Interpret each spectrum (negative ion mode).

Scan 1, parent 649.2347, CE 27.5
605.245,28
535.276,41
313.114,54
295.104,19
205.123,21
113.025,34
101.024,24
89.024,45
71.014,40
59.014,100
Composition C28H41O17-; not identified further. Estimated probability 0.92.
Peak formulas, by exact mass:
- 59.014 C2H3O2-
- 71.014 C3H3O2-
- 89.024 C3H5O3-
- 101.024 C4H5O3-
- 113.025 C5H5O3-
- 205.123 C13H17O2-
- 295.104 C11H19O9-
- 313.114 C11H21O10-
- 605.245 C27H41O15- (loss of CO2)

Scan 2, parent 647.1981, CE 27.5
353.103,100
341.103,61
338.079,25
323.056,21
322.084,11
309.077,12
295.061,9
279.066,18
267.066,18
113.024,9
Composition C31H35O15-; not identified further. Estimated probability 0.98.
Peak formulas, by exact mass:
- 113.024 C5H5O3-
- 267.066 C16H11O4-
- 279.066 C17H11O4-
- 295.061 C17H11O5-
- 309.077 C18H13O5-
- 322.084 C19H14O5-•
- 323.056 C18H11O6-
- 338.079 C19H14O6-•
- 341.103 C19H17O6-
- 353.103 C20H17O6-

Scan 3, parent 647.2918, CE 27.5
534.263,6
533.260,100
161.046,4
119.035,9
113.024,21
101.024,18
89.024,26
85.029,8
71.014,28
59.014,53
Tentative composition C30H47O15-. Estimated probability 0.68.
Peak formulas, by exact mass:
- 59.014 C2H3O2-
- 71.014 C3H3O2-
- 85.029 C4H5O2-
- 89.024 C3H5O3-
- 101.024 C4H5O3-
- 113.024 C5H5O3-
- 119.035 C4H7O4-
- 161.046 C6H9O5-
- 533.260 C25H41O12- (loss of C5H6O3)

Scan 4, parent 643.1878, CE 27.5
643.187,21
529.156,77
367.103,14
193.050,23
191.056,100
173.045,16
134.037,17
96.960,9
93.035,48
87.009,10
Ion C28H35O17-, likely [M-H]- of C28H36O17; structure open. Estimated probability 0.96.
Peak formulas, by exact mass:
- 87.009 C3H3O3-
- 93.035 C6H5O-
- 134.037 C8H6O2-•
- 173.045 C7H9O5-
- 191.056 C7H11O6-
- 193.050 C10H9O4-
- 367.103 C17H19O9-
- 529.156 C23H29O14- (loss of C5H6O3)
- 643.187 precursor

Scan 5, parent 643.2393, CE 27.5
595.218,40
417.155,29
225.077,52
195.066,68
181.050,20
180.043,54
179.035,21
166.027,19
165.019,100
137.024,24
Composition C33H39O13-; not identified further. Likely class: Furanoid lignans. Estimated probability 0.99.
Peak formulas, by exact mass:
- 137.024 C7H5O3-
- 165.019 C8H5O4-
- 166.027 C8H6O4-•
- 179.035 C9H7O4-
- 180.043 C9H8O4-•
- 181.050 C9H9O4-
- 195.066 C10H11O4-
- 225.077 C11H13O5-
- 417.155 C22H25O8-
- 595.218 C32H35O11- (loss of CH4O2)

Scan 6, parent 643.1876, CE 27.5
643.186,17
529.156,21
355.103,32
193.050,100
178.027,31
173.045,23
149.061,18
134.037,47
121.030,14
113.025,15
Ion C28H35O17-, likely [M-H]- of C28H36O17; structure open. Estimated probability 0.83.
Peak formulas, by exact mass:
- 113.025 C5H5O3-
- 121.030 C7H5O2-
- 134.037 C8H6O2-•
- 149.061 C9H9O2-
- 173.045 C7H9O5-
- 178.027 C9H6O4-•
- 193.050 C10H9O4-
- 355.103 C16H19O9-
- 529.156 C23H29O14- (loss of C5H6O3)
- 643.186 precursor

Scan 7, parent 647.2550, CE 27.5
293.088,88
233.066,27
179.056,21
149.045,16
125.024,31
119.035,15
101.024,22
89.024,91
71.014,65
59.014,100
Tentative composition C29H43O16-. Estimated probability 0.89.
Peak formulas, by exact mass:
- 59.014 C2H3O2-
- 71.014 C3H3O2-
- 89.024 C3H5O3-
- 101.024 C4H5O3-
- 119.035 C4H7O4-
- 125.024 C6H5O3-
- 149.045 C5H9O5-
- 179.056 C6H11O6-
- 233.066 C9H13O7-
- 293.088 C11H17O9-

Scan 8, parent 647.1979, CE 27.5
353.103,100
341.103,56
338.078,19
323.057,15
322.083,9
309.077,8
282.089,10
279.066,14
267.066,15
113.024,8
Composition C31H35O15-; not identified further. Estimated probability 0.98.
Peak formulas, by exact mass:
- 113.024 C5H5O3-
- 267.066 C16H11O4-
- 279.066 C17H11O4-
- 309.077 C18H13O5-
- 323.057 C18H11O6-
- 341.103 C19H17O6-
- 353.103 C20H17O6-

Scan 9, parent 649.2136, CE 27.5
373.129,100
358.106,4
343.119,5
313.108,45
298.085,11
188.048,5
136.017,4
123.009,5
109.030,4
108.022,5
Tentative composition C31H37O15-. Estimated probability 0.84.
Peak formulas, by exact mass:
- 109.030 C6H5O2-
- 298.085 C17H14O5-•
- 313.108 C18H17O5-
- 343.119 C19H19O6-
- 373.129 C20H21O7-

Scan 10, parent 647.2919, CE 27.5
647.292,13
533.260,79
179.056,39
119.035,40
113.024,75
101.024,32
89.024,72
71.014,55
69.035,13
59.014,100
Tentative composition C30H47O15-. Estimated probability 0.68.
Peak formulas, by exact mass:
- 59.014 C2H3O2-
- 69.035 C4H5O-
- 71.014 C3H3O2-
- 89.024 C3H5O3-
- 101.024 C4H5O3-
- 113.024 C5H5O3-
- 119.035 C4H7O4-
- 179.056 C6H11O6-
- 533.260 C25H41O12- (loss of C5H6O3)
- 647.292 precursor

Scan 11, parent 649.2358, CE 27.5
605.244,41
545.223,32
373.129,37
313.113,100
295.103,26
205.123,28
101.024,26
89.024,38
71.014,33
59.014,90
Tentative composition C28H41O17-. Estimated probability 0.83.
Peak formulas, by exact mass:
- 59.014 C2H3O2-
- 71.014 C3H3O2-
- 89.024 C3H5O3-
- 101.024 C4H5O3-
- 205.123 C13H17O2-
- 295.103 C11H19O9-
- 313.113 C11H21O10-
- 545.223 C25H37O13- (loss of C3H4O4)
- 605.244 C27H41O15- (loss of CO2)

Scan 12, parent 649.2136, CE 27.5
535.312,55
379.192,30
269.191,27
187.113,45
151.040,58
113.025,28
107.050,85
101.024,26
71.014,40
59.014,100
Ion C31H37O15-, likely [M-H]- of C31H38O15; structure open. Estimated probability 0.98.
Peak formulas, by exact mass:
- 59.014 C2H3O2-
- 71.014 C3H3O2-
- 101.024 C4H5O3-
- 107.050 C7H7O-
- 113.025 C5H5O3-
- 151.040 C8H7O3-
- 187.113 C13H15O-
- 269.191 C19H25O-
- 379.192 C24H27O4-

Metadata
Organism listed for the study: Stemona japonica
Mass spectrometer: Q Exactive
Project: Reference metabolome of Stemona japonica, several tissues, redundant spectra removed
